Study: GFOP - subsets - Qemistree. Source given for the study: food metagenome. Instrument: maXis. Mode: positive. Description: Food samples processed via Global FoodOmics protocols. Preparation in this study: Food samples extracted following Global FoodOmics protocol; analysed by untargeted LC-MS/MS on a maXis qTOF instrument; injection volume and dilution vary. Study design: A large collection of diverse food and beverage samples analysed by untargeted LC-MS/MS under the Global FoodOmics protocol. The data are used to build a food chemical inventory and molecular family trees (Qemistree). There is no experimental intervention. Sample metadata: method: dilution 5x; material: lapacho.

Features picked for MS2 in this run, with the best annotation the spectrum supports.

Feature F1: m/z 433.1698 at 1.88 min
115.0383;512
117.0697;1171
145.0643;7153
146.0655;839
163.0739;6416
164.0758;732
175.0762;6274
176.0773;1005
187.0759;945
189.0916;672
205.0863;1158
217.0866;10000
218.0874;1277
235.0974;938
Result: The ion is C19H29O11+.
Fragment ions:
  m/z 235.0974 C13H15O4+
  m/z 217.0866 C13H13O3+
  m/z 205.0863 C12H13O3+
  m/z 189.0916 C12H13O2+
  m/z 187.0759 C12H11O2+
  m/z 175.0762 C11H11O2+
  m/z 145.0643 C10H9O+
  m/z 117.0697 C9H9+
  m/z 115.0383 C5H7O3+

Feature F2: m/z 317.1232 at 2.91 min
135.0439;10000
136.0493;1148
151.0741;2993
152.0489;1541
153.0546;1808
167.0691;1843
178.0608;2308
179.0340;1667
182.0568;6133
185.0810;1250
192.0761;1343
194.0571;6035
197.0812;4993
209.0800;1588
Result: Ion C14H21O8+, likely [M+H]+ of C14H20O8; structure open.
Fragment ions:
  m/z 209.0800 C11H13O4+
  m/z 197.0812 C10H13O4+
  m/z 194.0571 C10H10O4+•
  m/z 185.0810 C9H13O4+
  m/z 182.0568 C9H10O4+•
  m/z 153.0546 C8H9O3+
  m/z 135.0439 C8H7O2+

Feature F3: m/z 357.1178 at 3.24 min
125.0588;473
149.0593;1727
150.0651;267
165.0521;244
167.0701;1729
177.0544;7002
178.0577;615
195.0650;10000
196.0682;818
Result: [M+H]+ of C16H20O9. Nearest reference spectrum Gentiopicroside, C(=C)C1C2=CCOC(=O)C2=COC1OC1OC(CO)C(O)C(O)C1O; the fit is partial, so an isomer is as likely. Compound class: Organooxygen compounds.
Fragment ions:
  m/z 195.0650 C10H11O4+
  m/z 177.0544 C10H9O3+
  m/z 149.0593 C9H9O2+

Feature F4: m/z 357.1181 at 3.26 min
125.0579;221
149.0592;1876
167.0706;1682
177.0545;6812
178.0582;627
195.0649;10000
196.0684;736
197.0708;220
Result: C16H20O9, seen as [M+H]+. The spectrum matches Gentiopicroside, C=CC1C2=CCOC(=O)C2=COC1OC1OC(CO)C(O)C(O)C1O (MSI level 2). No standard was run, so an isomer is possible. Belongs to Organic oxygen compounds / Organooxygen compounds.
Fragment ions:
  m/z 195.0649 C10H11O4+
  m/z 177.0545 C10H9O3+
  m/z 149.0592 C9H9O2+

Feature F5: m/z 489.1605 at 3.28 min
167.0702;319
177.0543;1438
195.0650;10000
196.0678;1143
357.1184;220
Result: The ion is C21H29O13+.
Fragment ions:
  m/z 195.0650 C10H11O4+
  m/z 177.0543 C10H9O3+

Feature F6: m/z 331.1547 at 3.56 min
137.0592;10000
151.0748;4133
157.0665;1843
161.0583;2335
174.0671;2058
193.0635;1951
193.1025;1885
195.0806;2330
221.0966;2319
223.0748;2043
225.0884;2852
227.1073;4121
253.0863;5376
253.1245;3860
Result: The ion is C19H23O5+.
Fragment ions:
  m/z 253.0863 C16H13O3+
  m/z 227.1073 C15H15O2+
  m/z 221.0966 C16H13O+
  m/z 195.0806 C14H11O+
  m/z 174.0671 C11H10O2+•
  m/z 151.0748 C9H11O2+
  m/z 137.0592 C8H9O2+

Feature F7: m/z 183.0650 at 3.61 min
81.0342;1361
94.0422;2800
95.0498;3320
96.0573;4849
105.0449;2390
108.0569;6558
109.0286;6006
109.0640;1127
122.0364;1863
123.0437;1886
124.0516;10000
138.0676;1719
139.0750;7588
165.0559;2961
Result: The ion is C9H11O4+. Class: Benzene and substituted derivatives.
Fragment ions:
  m/z 139.0750 C8H11O2+
  m/z 138.0676 C8H10O2+•
  m/z 124.0516 C7H8O2+•
  m/z 123.0437 C7H7O2+
  m/z 122.0364 C7H6O2+•
  m/z 109.0640 C7H9O+
  m/z 109.0286 C6H5O2+
  m/z 108.0569 C7H8O+•
  m/z 95.0498 C6H7O+
  m/z 94.0422 C6H6O+•
  m/z 81.0342 C5H5O+

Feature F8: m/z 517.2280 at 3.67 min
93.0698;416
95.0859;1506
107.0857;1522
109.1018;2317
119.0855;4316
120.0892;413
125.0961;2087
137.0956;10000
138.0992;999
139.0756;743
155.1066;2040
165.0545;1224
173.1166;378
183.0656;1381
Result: The ion is C24H37O12+. Class: Tannins.
Fragment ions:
  m/z 183.0656 C9H11O4+
  m/z 165.0545 C9H9O3+
  m/z 155.1066 C9H15O2+
  m/z 139.0756 C8H11O2+
  m/z 137.0956 C9H13O+
  m/z 125.0961 C8H13O+
  m/z 119.0855 C9H11+
  m/z 109.1018 C8H13+
  m/z 107.0857 C8H11+
  m/z 95.0859 C7H11+
  m/z 93.0698 C7H9+

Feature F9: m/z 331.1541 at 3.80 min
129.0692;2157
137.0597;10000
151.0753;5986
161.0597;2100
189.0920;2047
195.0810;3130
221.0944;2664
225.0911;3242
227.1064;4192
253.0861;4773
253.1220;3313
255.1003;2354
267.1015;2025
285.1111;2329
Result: The ion is C19H23O5+.
Fragment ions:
  m/z 285.1111 C17H17O4+
  m/z 267.1015 C17H15O3+
  m/z 253.1220 C17H17O2+
  m/z 253.0861 C16H13O3+
  m/z 227.1064 C15H15O2+
  m/z 225.0911 C15H13O2+
  m/z 195.0810 C14H11O+
  m/z 161.0597 C10H9O2+
  m/z 151.0753 C9H11O2+
  m/z 137.0597 C8H9O2+
  m/z 129.0692 C10H9+

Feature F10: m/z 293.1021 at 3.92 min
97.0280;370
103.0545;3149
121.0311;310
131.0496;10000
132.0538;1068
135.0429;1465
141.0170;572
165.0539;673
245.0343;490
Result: The ion is C15H17O6+. Class: Cinnamic acids and derivatives.
Ranked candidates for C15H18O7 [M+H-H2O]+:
  1-O-trans-cinnamoyl-beta-D-glucopyranose, O=C(C=Cc1ccccc1)OC1OC(CO)C(O)C(O)C1O (0.07)
  t-Cinnamoyl glucose, O=C(C=Cc1ccccc1)OCC1OC(O)C(O)C(O)C1O (0.07)
  something else (0.86)
Fragment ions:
  m/z 165.0539 C9H9O3+
  m/z 131.0496 C9H7O+
  m/z 103.0545 C8H7+

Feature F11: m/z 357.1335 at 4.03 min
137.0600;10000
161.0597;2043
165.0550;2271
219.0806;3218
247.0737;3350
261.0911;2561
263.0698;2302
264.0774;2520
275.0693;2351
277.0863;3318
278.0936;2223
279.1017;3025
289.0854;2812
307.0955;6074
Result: The ion is C20H21O6+. Possibly formed in the source.
Fragment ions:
  m/z 307.0955 C19H15O4+
  m/z 289.0854 C19H13O3+
  m/z 279.1017 C18H15O3+
  m/z 278.0936 C18H14O3+•
  m/z 277.0863 C18H13O3+
  m/z 275.0693 C18H11O3+
  m/z 264.0774 C17H12O3+•
  m/z 263.0698 C17H11O3+
  m/z 261.0911 C18H13O2+
  m/z 219.0806 C16H11O+
  m/z 165.0550 C9H9O3+
  m/z 161.0597 C10H9O2+
  m/z 137.0600 C8H9O2+

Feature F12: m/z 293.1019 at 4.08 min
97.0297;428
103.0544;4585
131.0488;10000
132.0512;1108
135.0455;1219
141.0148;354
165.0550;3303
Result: The ion is C15H17O6+. Class: Cinnamic acids and derivatives.
Ranked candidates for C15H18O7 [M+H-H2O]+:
  1-O-trans-cinnamoyl-beta-D-glucopyranose, O=C(C=Cc1ccccc1)OC1OC(CO)C(O)C(O)C1O (0.07)
  t-Cinnamoyl glucose, O=C(C=Cc1ccccc1)OCC1OC(O)C(O)C(O)C1O (0.07)
  something else (0.86)
Fragment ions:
  m/z 165.0550 C9H9O3+
  m/z 131.0488 C9H7O+
  m/z 103.0544 C8H7+

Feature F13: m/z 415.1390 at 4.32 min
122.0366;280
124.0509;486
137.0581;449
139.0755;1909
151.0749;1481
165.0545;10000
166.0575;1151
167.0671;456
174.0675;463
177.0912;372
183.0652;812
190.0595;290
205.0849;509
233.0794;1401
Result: The ion is C22H23O8+.
Fragment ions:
  m/z 183.0652 C9H11O4+
  m/z 165.0545 C9H9O3+
  m/z 151.0749 C9H11O2+
  m/z 139.0755 C8H11O2+

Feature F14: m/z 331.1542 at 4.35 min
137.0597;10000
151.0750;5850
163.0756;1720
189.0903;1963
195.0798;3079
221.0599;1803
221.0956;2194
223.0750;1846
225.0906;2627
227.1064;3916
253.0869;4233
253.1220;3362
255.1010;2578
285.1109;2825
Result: The ion is C19H23O5+.
Fragment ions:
  m/z 285.1109 C17H17O4+
  m/z 255.1010 C16H15O3+
  m/z 253.1220 C17H17O2+
  m/z 253.0869 C16H13O3+
  m/z 227.1064 C15H15O2+
  m/z 225.0906 C15H13O2+
  m/z 221.0956 C16H13O+
  m/z 195.0798 C14H11O+
  m/z 189.0903 C12H13O2+
  m/z 163.0756 C10H11O2+
  m/z 151.0750 C9H11O2+
  m/z 137.0597 C8H9O2+

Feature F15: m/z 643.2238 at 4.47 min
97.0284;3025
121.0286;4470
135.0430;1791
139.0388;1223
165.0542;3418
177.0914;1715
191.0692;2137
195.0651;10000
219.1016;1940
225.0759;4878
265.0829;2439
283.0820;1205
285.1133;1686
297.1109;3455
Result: The ion is C29H39O16+. Class: Tannins.
Fragment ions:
  m/z 297.1109 C18H17O4+
  m/z 285.1133 C17H17O4+
  m/z 283.0820 C13H15O7+
  m/z 225.0759 C11H13O5+
  m/z 219.1016 C13H15O3+
  m/z 195.0651 C10H11O4+
  m/z 177.0914 C11H13O2+
  m/z 165.0542 C9H9O3+
  m/z 139.0388 C7H7O3+
  m/z 121.0286 C7H5O2+
  m/z 97.0284 C5H5O2+

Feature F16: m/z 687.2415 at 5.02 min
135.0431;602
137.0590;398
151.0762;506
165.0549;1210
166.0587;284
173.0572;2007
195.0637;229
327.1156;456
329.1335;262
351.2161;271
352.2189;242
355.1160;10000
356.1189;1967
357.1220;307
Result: The ion is C36H40NaO12+. Class: Benzene and substituted derivatives.
Fragment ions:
  m/z 173.0572 C9H10NaO2+
  m/z 165.0549 C9H9O3+
  m/z 151.0762 C9H11O2+
  m/z 135.0431 C8H7O2+

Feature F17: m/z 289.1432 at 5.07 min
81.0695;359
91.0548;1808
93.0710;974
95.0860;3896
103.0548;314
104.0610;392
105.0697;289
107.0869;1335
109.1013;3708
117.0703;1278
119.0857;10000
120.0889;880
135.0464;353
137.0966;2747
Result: The ion is C17H21O4+.
Fragment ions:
  m/z 137.0966 C9H13O+
  m/z 119.0857 C9H11+
  m/z 117.0703 C9H9+
  m/z 109.1013 C8H13+
  m/z 95.0860 C7H11+
  m/z 91.0548 C7H7+

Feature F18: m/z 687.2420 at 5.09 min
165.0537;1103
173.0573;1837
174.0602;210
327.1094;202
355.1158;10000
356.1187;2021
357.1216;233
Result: The ion is C36H40NaO12+. Class: Benzene and substituted derivatives.
Fragment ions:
  m/z 355.1158 C18H20NaO6+
  m/z 173.0573 C9H10NaO2+
  m/z 165.0537 C9H9O3+

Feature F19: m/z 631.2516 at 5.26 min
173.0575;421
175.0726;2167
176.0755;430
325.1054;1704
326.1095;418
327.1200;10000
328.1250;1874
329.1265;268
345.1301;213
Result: The ion is C34H40NaO10+.
Fragment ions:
  m/z 327.1200 C17H20NaO5+
  m/z 325.1054 C17H18NaO5+
  m/z 175.0726 C9H12NaO2+
  m/z 173.0575 C9H10NaO2+

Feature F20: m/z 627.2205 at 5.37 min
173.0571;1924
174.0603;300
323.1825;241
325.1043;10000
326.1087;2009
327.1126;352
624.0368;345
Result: The ion is C34H36NaO10+.
Fragment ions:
  m/z 325.1043 C17H18NaO5+
  m/z 173.0571 C9H10NaO2+

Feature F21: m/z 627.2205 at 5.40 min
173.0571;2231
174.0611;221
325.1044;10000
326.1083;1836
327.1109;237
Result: The ion is C34H36NaO10+.
Fragment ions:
  m/z 325.1044 C17H18NaO5+
  m/z 173.0571 C9H10NaO2+

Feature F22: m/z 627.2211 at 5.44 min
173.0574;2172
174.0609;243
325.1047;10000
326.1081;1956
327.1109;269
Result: The ion is C34H36NaO10+.
Fragment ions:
  m/z 325.1047 C17H18NaO5+
  m/z 173.0574 C9H10NaO2+

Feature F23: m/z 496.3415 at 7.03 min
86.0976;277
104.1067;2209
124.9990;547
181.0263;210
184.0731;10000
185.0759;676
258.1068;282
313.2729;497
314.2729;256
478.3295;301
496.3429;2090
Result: Lipid: LPC 16:0 (C24H50NO7P, [M+H]+).
Fragment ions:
  m/z 496.3429 C24H51NO7P+ (precursor)
  m/z 313.2729 C19H37O3+
  m/z 184.0731 C5H15NO4P+
  m/z 124.9990 C2H6O4P+
  m/z 104.1067 C5H14NO+

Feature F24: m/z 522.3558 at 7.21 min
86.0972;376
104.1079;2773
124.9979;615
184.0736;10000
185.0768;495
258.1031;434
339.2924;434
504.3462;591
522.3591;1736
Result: LPC 18:1, C26H52NO7P, [M+H]+; lysophosphatidylcholine by its class-specific fragments.
Fragment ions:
  m/z 522.3591 C26H53NO7P+ (precursor)
  m/z 504.3462 C26H51NO6P+
  m/z 184.0736 C5H15NO4P+
  m/z 104.1079 C5H14NO+

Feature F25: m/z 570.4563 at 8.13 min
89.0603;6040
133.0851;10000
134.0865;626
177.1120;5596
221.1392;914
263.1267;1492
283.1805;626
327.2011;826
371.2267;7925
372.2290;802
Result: Ion C29H64NO9+, likely [M+NH4]+ of C29H60O9; structure open. Class: Organooxygen compounds.
Ranked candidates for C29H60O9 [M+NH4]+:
  CCCCCCCCCCCC(C)OCCOCCOCCOCCOCCOCCOCCOCCO (0.26)
  CCCCCCCCCCCCCOCCOCCOCCOCCOCCOCCOCCOCCO (0.14)
  CCCCCCCCCCC(CC)OCCOCCOCCOCCOCCOCCOCCOCCO (in silico) (0.04)
  CCCCCCC(CCCCCC)OCCOCCOCCOCCOCCOCCOCCOCCO (in silico) (0.03)
  something else (0.53)
Fragment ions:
  m/z 371.2267 C16H35O9+
  m/z 327.2011 C14H31O8+
  m/z 221.1392 C10H21O5+
  m/z 177.1120 C8H17O4+
  m/z 133.0851 C6H13O3+
  m/z 89.0603 C4H9O2+

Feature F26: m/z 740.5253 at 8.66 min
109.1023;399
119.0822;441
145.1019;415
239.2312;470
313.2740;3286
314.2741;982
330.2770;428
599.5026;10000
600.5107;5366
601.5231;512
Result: Level 3: PE 36:4 | C41H74NO8P | [M+H]+. Sum composition; the individual chains are not resolved.
Fragment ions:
  m/z 600.5107 C35H71NO4P+
  m/z 599.5026 C39H67O4+
  m/z 313.2740 C19H37O3+
  m/z 145.1019 C11H13+

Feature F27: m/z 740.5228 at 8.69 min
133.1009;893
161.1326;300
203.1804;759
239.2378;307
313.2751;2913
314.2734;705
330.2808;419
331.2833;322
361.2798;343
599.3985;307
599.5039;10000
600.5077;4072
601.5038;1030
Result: PE 36:4, C41H74NO8P, [M+H]+; phosphatidylethanolamine by its class-specific fragments.
Fragment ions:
  m/z 599.5039 C39H67O4+
  m/z 313.2751 C22H35N+•
  m/z 133.1009 C10H13+

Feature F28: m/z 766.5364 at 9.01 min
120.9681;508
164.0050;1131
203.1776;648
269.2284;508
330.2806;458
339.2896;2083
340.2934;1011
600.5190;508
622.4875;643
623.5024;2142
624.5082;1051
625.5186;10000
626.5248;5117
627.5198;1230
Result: Fragments are those of a phosphatidylethanolamine. Mass fits PE 38:5, C43H76NO8P, as [M+H]+. Only the total of carbons and double bonds is known.
Fragment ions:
  m/z 626.5248 C37H73NO4P+
  m/z 625.5186 C41H69O4+
  m/z 339.2896 C21H39O3+
  m/z 330.2806 C22H36NO+
  m/z 120.9681 C2H2O4P+

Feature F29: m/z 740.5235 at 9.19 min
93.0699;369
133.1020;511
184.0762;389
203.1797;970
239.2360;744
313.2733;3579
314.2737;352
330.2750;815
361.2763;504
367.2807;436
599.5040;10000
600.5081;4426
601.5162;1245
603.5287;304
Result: phosphatidylethanolamine; PE 36:4; C41H74NO8P; [M+H]+.
Fragment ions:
  m/z 601.5162 C39H69O4+
  m/z 599.5040 C39H67O4+
  m/z 313.2733 C19H37O3+
  m/z 239.2360 C16H31O+
  m/z 203.1797 C15H23+
  m/z 133.1020 C10H13+

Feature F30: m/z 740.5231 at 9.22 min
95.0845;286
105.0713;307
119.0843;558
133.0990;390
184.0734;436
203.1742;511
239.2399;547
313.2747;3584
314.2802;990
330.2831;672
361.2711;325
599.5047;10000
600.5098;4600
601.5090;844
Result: PE 36:4, C41H74NO8P, [M+H]+; phosphatidylethanolamine by its class-specific fragments.
Fragment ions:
  m/z 599.5047 C39H67O4+
  m/z 313.2747 C19H37O3+

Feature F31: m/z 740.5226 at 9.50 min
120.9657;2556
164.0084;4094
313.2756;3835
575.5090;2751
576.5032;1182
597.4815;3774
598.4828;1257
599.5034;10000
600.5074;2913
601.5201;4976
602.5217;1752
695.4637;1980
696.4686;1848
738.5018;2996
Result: [M+H]+ of PE 36:4, C41H74NO8P (rule-based lipid annotation). Only the total of carbons and double bonds is known.
Fragment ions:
  m/z 695.4637 C39H68O8P+
  m/z 601.5201 C39H69O4+
  m/z 599.5034 C39H67O4+
  m/z 313.2756 C22H35N+•

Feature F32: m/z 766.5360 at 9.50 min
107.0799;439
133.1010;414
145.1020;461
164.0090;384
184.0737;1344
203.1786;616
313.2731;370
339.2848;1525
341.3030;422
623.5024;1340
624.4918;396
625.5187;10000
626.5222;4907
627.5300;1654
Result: The ion is C43H77NO8P+. Class: Glycerophospholipids.
Fragment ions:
  m/z 625.5187 C41H69O4+
  m/z 203.1786 C15H23+
  m/z 184.0737 C5H15NO4P+
  m/z 145.1020 C11H13+
  m/z 133.1010 C10H13+

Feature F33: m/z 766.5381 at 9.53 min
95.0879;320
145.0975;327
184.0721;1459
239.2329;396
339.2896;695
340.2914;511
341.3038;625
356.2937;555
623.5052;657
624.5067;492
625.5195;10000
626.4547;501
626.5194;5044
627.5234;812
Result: The ion is C43H77NO8P+. Class: Glycerophospholipids.
Fragment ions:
  m/z 626.4547 C35H65NO6P+
  m/z 625.5195 C41H69O4+
  m/z 623.5052 C41H67O4+
  m/z 356.2937 C24H38NO+
  m/z 341.3038 C21H41O3+
  m/z 339.2896 C21H39O3+
  m/z 184.0721 C9H12O4+•
